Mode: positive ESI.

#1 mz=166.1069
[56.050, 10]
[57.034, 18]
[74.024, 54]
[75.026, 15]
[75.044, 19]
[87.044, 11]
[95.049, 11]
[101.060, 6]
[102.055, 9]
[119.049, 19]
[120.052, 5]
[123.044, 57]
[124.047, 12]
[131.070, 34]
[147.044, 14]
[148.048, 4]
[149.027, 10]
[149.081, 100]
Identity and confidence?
The ion is C6H16NO4+. Elutes at 58 s.
Peak assignments: 149.081 = C6H13O4+ (loss of NH3) | 131.070 = C6H11O3+ (loss of H2O + NH3) | 101.060 = C5H9O2+ (loss of CH7NO2) | 95.049 = C6H7O+ (loss of H9NO3) | 87.044 = C4H7O2+ (loss of C2H9NO2) | 75.044 = C3H7O2+ (loss of C3H9NO2) | 57.034 = C3H5O+

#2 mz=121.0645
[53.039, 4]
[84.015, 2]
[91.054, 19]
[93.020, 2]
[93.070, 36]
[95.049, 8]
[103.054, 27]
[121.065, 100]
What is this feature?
The ion is C8H9O+. Elutes at 82 s.
Peak assignments: 121.065 = C8H9O+ precursor | 103.054 = C8H7+ (loss of H2O) | 95.049 = C6H7O+ (loss of C2H2) | 93.070 = C7H9+ (loss of CO) | 91.054 = C7H7+ (loss of CH2O) | 53.039 = C4H5+ (loss of C4H4O)

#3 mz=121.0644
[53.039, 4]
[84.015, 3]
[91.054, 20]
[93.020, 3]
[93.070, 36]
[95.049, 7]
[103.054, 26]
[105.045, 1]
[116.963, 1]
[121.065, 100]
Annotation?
The ion is C8H9O+. Likely class: Benzene and substituted derivatives. Elutes at 66 s.
Peak assignments: 121.065 = C8H9O+ precursor | 103.054 = C8H7+ (loss of H2O) | 95.049 = C6H7O+ (loss of C2H2) | 93.070 = C7H9+ (loss of CO) | 91.054 = C7H7+ (loss of CH2O) | 53.039 = C4H5+ (loss of C4H4O)

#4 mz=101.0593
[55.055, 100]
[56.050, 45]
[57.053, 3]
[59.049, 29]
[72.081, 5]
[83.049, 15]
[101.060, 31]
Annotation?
Ion C5H9O2+, likely [M+H]+ of C5H8O2; structure open. Elutes at 41 s.
Peak assignments: 101.060 = C5H9O2+ precursor | 83.049 = C5H7O+ (loss of H2O) | 59.049 = C3H7O+ (loss of C2H2O) | 55.055 = C4H7+ (loss of CH2O2)
Structure candidates for C5H8O2 [M+H]+, most likely first: 5-valerolactone, O=C1CCCCO1, p=0.44 | Gamma-Valerolactone, CC1CCC(=O)O1, p=0.05 | not listed, p=0.51

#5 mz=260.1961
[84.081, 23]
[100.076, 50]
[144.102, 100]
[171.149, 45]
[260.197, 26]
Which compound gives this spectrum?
Ion C12H26N3O3+, likely [M+H]+ of C12H25N3O3; structure open. Likely class: Carboxylic acids and derivatives. Elutes at 39 s.
Peak assignments: 260.197 = C12H26N3O3+ precursor | 171.149 = C9H19N2O+ (loss of C3H7NO2) | 144.102 = C7H14NO2+ | 100.076 = C5H10NO+ | 84.081 = C5H10N+
Structure candidates for C12H25N3O3 [M+H]+, most likely first: CC(=O)NCCCNCCCCNCCC(=O)O (in silico), p=0.22 | not listed, p=0.78

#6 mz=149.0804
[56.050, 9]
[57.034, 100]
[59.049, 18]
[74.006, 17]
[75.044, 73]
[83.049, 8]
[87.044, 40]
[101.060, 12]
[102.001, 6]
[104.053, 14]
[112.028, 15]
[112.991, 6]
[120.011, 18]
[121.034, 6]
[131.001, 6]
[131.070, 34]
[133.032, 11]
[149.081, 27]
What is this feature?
The ion is C6H13O4+. Elutes at 50 s.
Peak assignments: 149.081 = C6H13O4+ precursor | 131.070 = C6H11O3+ (loss of H2O) | 101.060 = C5H9O2+ (loss of CH4O2) | 87.044 = C4H7O2+ (loss of C2H6O2) | 83.049 = C5H7O+ (loss of CH6O3) | 75.044 = C3H7O2+ (loss of C3H6O2) | 59.049 = C3H7O+ (loss of C3H6O3) | 57.034 = C3H5O+ (loss of C3H8O3)

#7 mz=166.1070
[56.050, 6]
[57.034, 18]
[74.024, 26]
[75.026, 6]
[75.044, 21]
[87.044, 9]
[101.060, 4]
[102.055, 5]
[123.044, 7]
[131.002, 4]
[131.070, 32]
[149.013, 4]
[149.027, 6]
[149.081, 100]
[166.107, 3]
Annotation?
The ion is C6H16NO4+. Elutes at 70 s.
Peak assignments: 166.107 = C6H16NO4+ precursor | 149.081 = C6H13O4+ (loss of NH3) | 131.070 = C6H11O3+ (loss of H2O + NH3) | 101.060 = C5H9O2+ (loss of CH7NO2) | 87.044 = C4H7O2+ (loss of C2H9NO2) | 75.044 = C3H7O2+ (loss of C3H9NO2) | 57.034 = C3H5O+

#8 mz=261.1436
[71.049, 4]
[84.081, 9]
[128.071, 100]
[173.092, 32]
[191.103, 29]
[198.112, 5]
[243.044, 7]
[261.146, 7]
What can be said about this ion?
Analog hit: Lys-C4:0 | CCCC(=O)NC(CCCCN)C(=O)O | [M+H]+ | delta +43.9898 | +CO2. Ion C11H21N2O5+, neutral C11H20N2O5. Probably a carboxyl group added; the site is not known. Treat the relationship as a lead only. Elutes at 81 s.
Peak assignments: 261.146 = C11H21N2O5+ precursor | 198.112 = C10H16NO3+ (loss of CH5NO2) | 191.103 = C7H15N2O4+ (loss of C4H6O) | 173.092 = C7H13N2O3+ (loss of C4H8O2) | 128.071 = C6H10NO2+ | 84.081 = C5H10N+ | 71.049 = C4H7O+

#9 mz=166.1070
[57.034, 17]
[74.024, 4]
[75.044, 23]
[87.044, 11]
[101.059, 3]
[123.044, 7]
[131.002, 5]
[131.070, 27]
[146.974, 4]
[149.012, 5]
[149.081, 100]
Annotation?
The ion is C6H16NO4+. Elutes at 75 s.
Peak assignments: 149.081 = C6H13O4+ (loss of NH3) | 131.070 = C6H11O3+ (loss of H2O + NH3) | 87.044 = C4H7O2+ (loss of C2H9NO2) | 75.044 = C3H7O2+ (loss of C3H9NO2) | 57.034 = C3H5O+

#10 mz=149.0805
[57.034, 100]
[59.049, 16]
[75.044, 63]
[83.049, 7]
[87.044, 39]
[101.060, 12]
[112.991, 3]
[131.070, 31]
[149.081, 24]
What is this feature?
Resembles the [M+H]+ spectrum of Ethylene glycol diglycidyl ether (C(COCC1CO1)OCC1CO1, m/z 175.0965); the precursor differs by -C2H2. Likely C6H12O4, observed as [M+H]+. The scaffold is a hypothesis. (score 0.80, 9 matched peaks) Possibly an in-source product of scan 7. Elutes at 67 s.
Peak assignments: 149.081 = C6H13O4+ precursor | 131.070 = C6H11O3+ (loss of H2O) | 101.060 = C5H9O2+ (loss of CH4O2) | 87.044 = C4H7O2+ (loss of C2H6O2) | 83.049 = C5H7O+ (loss of CH6O3) | 75.044 = C3H7O2+ (loss of C3H6O2) | 59.049 = C3H7O+ (loss of C3H6O3) | 57.034 = C3H5O+ (loss of C3H8O3)

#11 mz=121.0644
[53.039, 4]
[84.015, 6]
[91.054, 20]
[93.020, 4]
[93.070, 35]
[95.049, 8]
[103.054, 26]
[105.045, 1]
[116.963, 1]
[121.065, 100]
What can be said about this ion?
The ion is C8H9O+. Elutes at 71 s.
Peak assignments: 121.065 = C8H9O+ precursor | 103.054 = C8H7+ (loss of H2O) | 95.049 = C6H7O+ (loss of C2H2) | 93.070 = C7H9+ (loss of CO) | 91.054 = C7H7+ (loss of CH2O) | 53.039 = C4H5+ (loss of C4H4O)

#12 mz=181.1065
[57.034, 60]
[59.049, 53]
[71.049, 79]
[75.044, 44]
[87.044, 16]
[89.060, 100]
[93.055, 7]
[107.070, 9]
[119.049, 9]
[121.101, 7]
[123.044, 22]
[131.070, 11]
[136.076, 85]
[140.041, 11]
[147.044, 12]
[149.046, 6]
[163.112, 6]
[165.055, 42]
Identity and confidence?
Ion C7H17O5+, likely [M+H]+ of C7H16O5; structure open. Elutes at 55 s.
Peak assignments: 131.070 = C6H11O3+ (loss of CH6O2) | 107.070 = C4H11O3+ (loss of C3H6O2) | 93.055 = C3H9O3+ (loss of C4H8O2) | 89.060 = C4H9O2+ (loss of C3H8O3) | 87.044 = C4H7O2+ (loss of C3H10O3) | 75.044 = C3H7O2+ | 71.049 = C4H7O+ | 59.049 = C3H7O+ | 57.034 = C3H5O+
Structure candidates for C7H16O5 [M+H]+, most likely first: 3-(2-hydroxy-3-methoxypropoxy)propane-1,2-diol, COCC(O)COCC(O)CO, p=0.11 | 3-[(2S)-3-hydroxy-2-methoxypropoxy]propane-1,2-diol, COC(CO)COCC(O)CO, p=0.08 | COCC(CO)OC(CO)CO (in silico), p=0.03 | not listed, p=0.78

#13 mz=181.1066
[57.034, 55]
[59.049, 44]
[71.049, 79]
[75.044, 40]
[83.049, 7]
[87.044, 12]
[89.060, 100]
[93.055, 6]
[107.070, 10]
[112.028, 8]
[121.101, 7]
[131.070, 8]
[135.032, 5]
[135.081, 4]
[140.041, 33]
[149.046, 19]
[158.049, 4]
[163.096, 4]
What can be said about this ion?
Ion C7H17O5+, likely [M+H]+ of C7H16O5; structure open. Elutes at 49 s.
Peak assignments: 163.096 = C7H15O4+ (loss of H2O) | 131.070 = C6H11O3+ (loss of CH6O2) | 107.070 = C4H11O3+ (loss of C3H6O2) | 93.055 = C3H9O3+ (loss of C4H8O2) | 89.060 = C4H9O2+ (loss of C3H8O3) | 87.044 = C4H7O2+ (loss of C3H10O3) | 83.049 = C5H7O+ (loss of C2H10O4) | 75.044 = C3H7O2+ | 71.049 = C4H7O+ | 59.049 = C3H7O+ | 57.034 = C3H5O+
Structure candidates for C7H16O5 [M+H]+, most likely first: 3-(2-hydroxy-3-methoxypropoxy)propane-1,2-diol, COCC(O)COCC(O)CO, p=0.11 | 3-[(2S)-3-hydroxy-2-methoxypropoxy]propane-1,2-diol, COC(CO)COCC(O)CO, p=0.08 | COCC(CO)OC(CO)CO (in silico), p=0.03 | not listed, p=0.78

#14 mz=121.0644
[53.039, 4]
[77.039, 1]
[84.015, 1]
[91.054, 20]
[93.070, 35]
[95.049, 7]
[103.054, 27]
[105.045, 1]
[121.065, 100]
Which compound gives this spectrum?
The ion is C8H9O+. Elutes at 61 s.
Peak assignments: 121.065 = C8H9O+ precursor | 103.054 = C8H7+ (loss of H2O) | 95.049 = C6H7O+ (loss of C2H2) | 93.070 = C7H9+ (loss of CO) | 91.054 = C7H7+ (loss of CH2O) | 53.039 = C4H5+ (loss of C4H4O)

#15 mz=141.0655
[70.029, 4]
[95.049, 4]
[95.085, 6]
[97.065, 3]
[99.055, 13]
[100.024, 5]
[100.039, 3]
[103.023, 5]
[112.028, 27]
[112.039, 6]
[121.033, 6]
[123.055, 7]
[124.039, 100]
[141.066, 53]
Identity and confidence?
The ion is C6H9N2O2+. Elutes at 79 s.
Peak assignments: 141.066 = C6H9N2O2+ precursor | 124.039 = C6H6NO2+ (loss of NH3) | 123.055 = C6H7N2O+ (loss of H2O) | 112.039 = C5H6NO2+ (loss of CH3N) | 99.055 = C4H7N2O+ (loss of C2H2O) | 70.029 = C3H4NO+ (loss of C3H5NO)

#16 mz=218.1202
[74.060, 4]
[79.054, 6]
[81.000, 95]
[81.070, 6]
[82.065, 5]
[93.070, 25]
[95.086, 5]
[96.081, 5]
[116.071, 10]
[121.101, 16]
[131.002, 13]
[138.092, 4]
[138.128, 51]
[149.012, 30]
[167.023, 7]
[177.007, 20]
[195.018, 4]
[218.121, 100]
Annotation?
Ion C10H20NO2S+, likely [M+H]+ of C10H19NO2S; structure open. Likely class: Sulfonyls. Elutes at 53 s.
Peak assignments: 218.121 = C10H20NO2S+ precursor | 138.128 = C9H16N+ (loss of CH4O2S) | 121.101 = C9H13+ (loss of CH7NO2S) | 116.071 = C5H10NO2+ | 96.081 = C6H10N+ | 95.086 = C7H11+ | 93.070 = C7H9+ | 82.065 = C5H8N+ | 81.070 = C6H9+ | 81.000 = CH5O2S+ | 79.054 = C6H7+
Structure candidates for C10H19NO2S [M+H]+, most likely first: 9-methylsulfonylnonanenitrile, CS(=O)(=O)CCCCCCCCC#N, p=0.46 | not listed, p=0.54

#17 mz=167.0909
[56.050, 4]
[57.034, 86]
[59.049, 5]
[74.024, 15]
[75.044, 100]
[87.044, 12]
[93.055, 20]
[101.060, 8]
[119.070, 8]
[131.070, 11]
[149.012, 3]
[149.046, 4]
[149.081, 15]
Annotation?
Ion C6H15O5+, likely [M+H]+ of C6H14O5; structure open. Elutes at 56 s.
Peak assignments: 149.081 = C6H13O4+ (loss of H2O) | 131.070 = C6H11O3+ (loss of 2 H2O) | 119.070 = C5H11O3+ (loss of CH4O2) | 101.060 = C5H9O2+ (loss of CH6O3) | 93.055 = C3H9O3+ (loss of C3H6O2) | 87.044 = C4H7O2+ (loss of C2H8O3) | 75.044 = C3H7O2+ (loss of C3H8O3) | 59.049 = C3H7O+ | 57.034 = C3H5O+
Structure candidates for C6H14O5 [M+H]+, most likely first: Diglycerol, OCC(O)COCC(O)CO, p=0.48 | not listed, p=0.52

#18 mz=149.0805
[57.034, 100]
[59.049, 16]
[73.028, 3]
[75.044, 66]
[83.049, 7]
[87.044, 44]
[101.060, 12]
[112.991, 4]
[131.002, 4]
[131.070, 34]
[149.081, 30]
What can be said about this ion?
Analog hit: Ethylene glycol diglycidyl ether | C(COCC1CO1)OCC1CO1 | [M+H]+ | delta -26.0157 | -C2H2. Likely C6H12O4, observed as [M+H]+. Likely change: C2H2 fewer. The link is tentative. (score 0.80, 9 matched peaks). Elutes at 73 s.
Peak assignments: 149.081 = C6H13O4+ precursor | 131.070 = C6H11O3+ (loss of H2O) | 101.060 = C5H9O2+ (loss of CH4O2) | 87.044 = C4H7O2+ (loss of C2H6O2) | 83.049 = C5H7O+ (loss of CH6O3) | 75.044 = C3H7O2+ (loss of C3H6O2) | 73.028 = C3H5O2+ (loss of C3H8O2) | 59.049 = C3H7O+ (loss of C3H6O3) | 57.034 = C3H5O+ (loss of C3H8O3)

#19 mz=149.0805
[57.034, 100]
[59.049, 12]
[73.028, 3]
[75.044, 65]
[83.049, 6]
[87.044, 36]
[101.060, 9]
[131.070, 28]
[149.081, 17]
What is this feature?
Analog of Ethylene glycol diglycidyl ether (C(COCC1CO1)OCC1CO1); mass difference -26.0157, -C2H2. Likely C6H12O4, observed as [M+H]+. Most simply C2H2 fewer, position undetermined. The link is tentative. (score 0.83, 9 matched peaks). Elutes at 84 s.
Peak assignments: 149.081 = C6H13O4+ precursor | 131.070 = C6H11O3+ (loss of H2O) | 101.060 = C5H9O2+ (loss of CH4O2) | 87.044 = C4H7O2+ (loss of C2H6O2) | 83.049 = C5H7O+ (loss of CH6O3) | 75.044 = C3H7O2+ (loss of C3H6O2) | 73.028 = C3H5O2+ (loss of C3H8O2) | 59.049 = C3H7O+ (loss of C3H6O3) | 57.034 = C3H5O+ (loss of C3H8O3)

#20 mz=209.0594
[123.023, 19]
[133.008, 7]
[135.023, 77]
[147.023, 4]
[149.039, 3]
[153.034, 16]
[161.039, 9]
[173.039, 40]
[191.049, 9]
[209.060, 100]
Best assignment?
The ion is best explained as C14H9O2+. Elutes at 68 s.

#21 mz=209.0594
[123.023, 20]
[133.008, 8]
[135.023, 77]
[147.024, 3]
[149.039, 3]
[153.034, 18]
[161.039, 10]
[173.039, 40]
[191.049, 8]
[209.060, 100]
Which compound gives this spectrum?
Level 4: C14H9O2+. Elutes at 73 s.

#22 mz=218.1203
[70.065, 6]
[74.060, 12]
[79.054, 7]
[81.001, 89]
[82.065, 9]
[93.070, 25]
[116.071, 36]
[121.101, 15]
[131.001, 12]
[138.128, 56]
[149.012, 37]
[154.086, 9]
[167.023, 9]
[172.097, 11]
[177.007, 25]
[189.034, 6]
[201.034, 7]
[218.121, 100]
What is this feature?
Ion C10H20NO2S+, likely [M+H]+ of C10H19NO2S; structure open. Likely class: Sulfonyls. Elutes at 79 s.
Peak assignments: 218.121 = C10H20NO2S+ precursor | 154.086 = C8H12NO2+ (loss of C2H8S) | 138.128 = C9H16N+ (loss of CH4O2S) | 121.101 = C9H13+ (loss of CH7NO2S) | 116.071 = C5H10NO2+ | 93.070 = C7H9+ | 82.065 = C5H8N+ | 81.001 = CH5O2S+ | 79.054 = C6H7+ | 74.060 = C3H8NO+ | 70.065 = C4H8N+
Structure candidates for C10H19NO2S [M+H]+, most likely first: 9-methylsulfonylnonanenitrile, CS(=O)(=O)CCCCCCCCC#N, p=0.46 | not listed, p=0.54

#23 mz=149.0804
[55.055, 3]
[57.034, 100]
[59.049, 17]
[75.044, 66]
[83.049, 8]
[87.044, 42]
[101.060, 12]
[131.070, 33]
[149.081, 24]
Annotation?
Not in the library, but it fragments like Ethylene glycol diglycidyl ether (C(COCC1CO1)OCC1CO1) offset by -26.0157 = -C2H2. That gives C6H12O4 ([M+H]+). Probably C2H2 fewer; the site is not known. Treat the relationship as a lead only. Elutes at 61 s.
Peak assignments: 149.081 = C6H13O4+ precursor | 131.070 = C6H11O3+ (loss of H2O) | 101.060 = C5H9O2+ (loss of CH4O2) | 87.044 = C4H7O2+ (loss of C2H6O2) | 83.049 = C5H7O+ (loss of CH6O3) | 75.044 = C3H7O2+ (loss of C3H6O2) | 59.049 = C3H7O+ (loss of C3H6O3) | 57.034 = C3H5O+ (loss of C3H8O3) | 55.055 = C4H7+ (loss of C2H6O4)

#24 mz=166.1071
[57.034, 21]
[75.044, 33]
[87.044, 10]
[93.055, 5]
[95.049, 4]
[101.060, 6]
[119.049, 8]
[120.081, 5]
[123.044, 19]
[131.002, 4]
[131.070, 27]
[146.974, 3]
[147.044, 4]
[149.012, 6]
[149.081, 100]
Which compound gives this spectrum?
The ion is C6H16NO4+. Elutes at 80 s.
Peak assignments: 149.081 = C6H13O4+ (loss of NH3) | 131.070 = C6H11O3+ (loss of H2O + NH3) | 101.060 = C5H9O2+ (loss of CH7NO2) | 93.055 = C3H9O3+ (loss of C3H7NO) | 87.044 = C4H7O2+ (loss of C2H9NO2) | 75.044 = C3H7O2+ (loss of C3H9NO2) | 57.034 = C3H5O+

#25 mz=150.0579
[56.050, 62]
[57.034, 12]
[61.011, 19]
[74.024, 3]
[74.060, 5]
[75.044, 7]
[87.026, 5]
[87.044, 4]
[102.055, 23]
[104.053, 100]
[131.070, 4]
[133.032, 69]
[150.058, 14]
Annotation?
[M+H]+ of Methionine (C5H11NO2S); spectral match. CSCCC(N)C(=O)O. Compound class: Organic acids and derivatives > Carboxylic acids and derivatives. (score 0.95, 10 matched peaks). Elutes at 56 s.
Peak assignments: 150.058 = C5H12NO2S+ precursor | 133.032 = C5H9O2S+ (loss of NH3) | 104.053 = C4H10NS+ (loss of CH2O2) | 102.055 = C4H8NO2+ (loss of CH4S) | 87.026 = C4H7S+ (loss of CH5NO2) | 74.060 = C3H8NO+ (loss of C2H4OS) | 74.024 = C2H4NO2+ (loss of C3H8S) | 61.011 = C2H5S+ (loss of C3H7NO2) | 56.050 = C3H6N+ (loss of C2H6O2S)

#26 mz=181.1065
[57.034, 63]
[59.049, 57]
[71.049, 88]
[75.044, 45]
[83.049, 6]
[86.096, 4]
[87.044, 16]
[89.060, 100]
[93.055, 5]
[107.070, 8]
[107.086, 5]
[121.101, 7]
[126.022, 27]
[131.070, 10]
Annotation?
Ion C7H17O5+, likely [M+H]+ of C7H16O5; structure open. Elutes at 43 s.
Peak assignments: 131.070 = C6H11O3+ (loss of CH6O2) | 107.070 = C4H11O3+ (loss of C3H6O2) | 93.055 = C3H9O3+ (loss of C4H8O2) | 89.060 = C4H9O2+ (loss of C3H8O3) | 87.044 = C4H7O2+ (loss of C3H10O3) | 83.049 = C5H7O+ (loss of C2H10O4) | 75.044 = C3H7O2+ | 71.049 = C4H7O+ | 59.049 = C3H7O+ | 57.034 = C3H5O+
Structure candidates for C7H16O5 [M+H]+, most likely first: 3-(2-hydroxy-3-methoxypropoxy)propane-1,2-diol, COCC(O)COCC(O)CO, p=0.07 | 3-[(2S)-3-hydroxy-2-methoxypropoxy]propane-1,2-diol, COC(CO)COCC(O)CO, p=0.04 | not listed, p=0.89

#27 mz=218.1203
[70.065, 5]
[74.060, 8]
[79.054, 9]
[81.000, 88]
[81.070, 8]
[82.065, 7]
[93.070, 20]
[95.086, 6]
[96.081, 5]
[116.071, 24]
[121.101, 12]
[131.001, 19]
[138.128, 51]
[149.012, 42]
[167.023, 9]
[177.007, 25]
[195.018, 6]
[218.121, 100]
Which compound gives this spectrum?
Ion C10H20NO2S+, likely [M+H]+ of C10H19NO2S; structure open. Likely class: Sulfonyls. Elutes at 59 s.
Peak assignments: 218.121 = C10H20NO2S+ precursor | 138.128 = C9H16N+ (loss of CH4O2S) | 121.101 = C9H13+ (loss of CH7NO2S) | 116.071 = C5H10NO2+ | 96.081 = C6H10N+ | 95.086 = C7H11+ | 93.070 = C7H9+ | 82.065 = C5H8N+ | 81.070 = C6H9+ | 81.000 = CH5O2S+ | 79.054 = C6H7+ | 74.060 = C3H8NO+ | 70.065 = C4H8N+
Structure candidates for C10H19NO2S [M+H]+, most likely first: 9-methylsulfonylnonanenitrile, CS(=O)(=O)CCCCCCCCC#N, p=0.46 | not listed, p=0.54

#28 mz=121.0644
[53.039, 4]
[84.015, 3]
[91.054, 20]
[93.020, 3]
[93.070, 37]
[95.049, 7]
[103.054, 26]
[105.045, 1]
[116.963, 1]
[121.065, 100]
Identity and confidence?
The ion is C8H9O+. Elutes at 55 s.
Peak assignments: 121.065 = C8H9O+ precursor | 103.054 = C8H7+ (loss of H2O) | 95.049 = C6H7O+ (loss of C2H2) | 93.070 = C7H9+ (loss of CO) | 91.054 = C7H7+ (loss of CH2O) | 53.039 = C4H5+ (loss of C4H4O)

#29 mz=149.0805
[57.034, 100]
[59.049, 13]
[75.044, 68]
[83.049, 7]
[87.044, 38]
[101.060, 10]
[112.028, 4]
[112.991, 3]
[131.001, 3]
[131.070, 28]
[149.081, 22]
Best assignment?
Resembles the [M+H]+ spectrum of Ethylene glycol diglycidyl ether (C(COCC1CO1)OCC1CO1, m/z 175.0965); the precursor differs by -C2H2. That gives C6H12O4 ([M+H]+). Most simply C2H2 fewer, position undetermined. The scaffold is a hypothesis. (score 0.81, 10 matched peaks) May be an in-source fragment of scan 24. Elutes at 79 s.
Peak assignments: 149.081 = C6H13O4+ precursor | 131.070 = C6H11O3+ (loss of H2O) | 101.060 = C5H9O2+ (loss of CH4O2) | 87.044 = C4H7O2+ (loss of C2H6O2) | 83.049 = C5H7O+ (loss of CH6O3) | 75.044 = C3H7O2+ (loss of C3H6O2) | 59.049 = C3H7O+ (loss of C3H6O3) | 57.034 = C3H5O+ (loss of C3H8O3)

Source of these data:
Source: Panthera pardus
MS platform: Q Exactive
Run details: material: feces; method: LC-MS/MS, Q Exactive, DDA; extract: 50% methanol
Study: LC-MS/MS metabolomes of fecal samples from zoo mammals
Keywords: Feces
Repository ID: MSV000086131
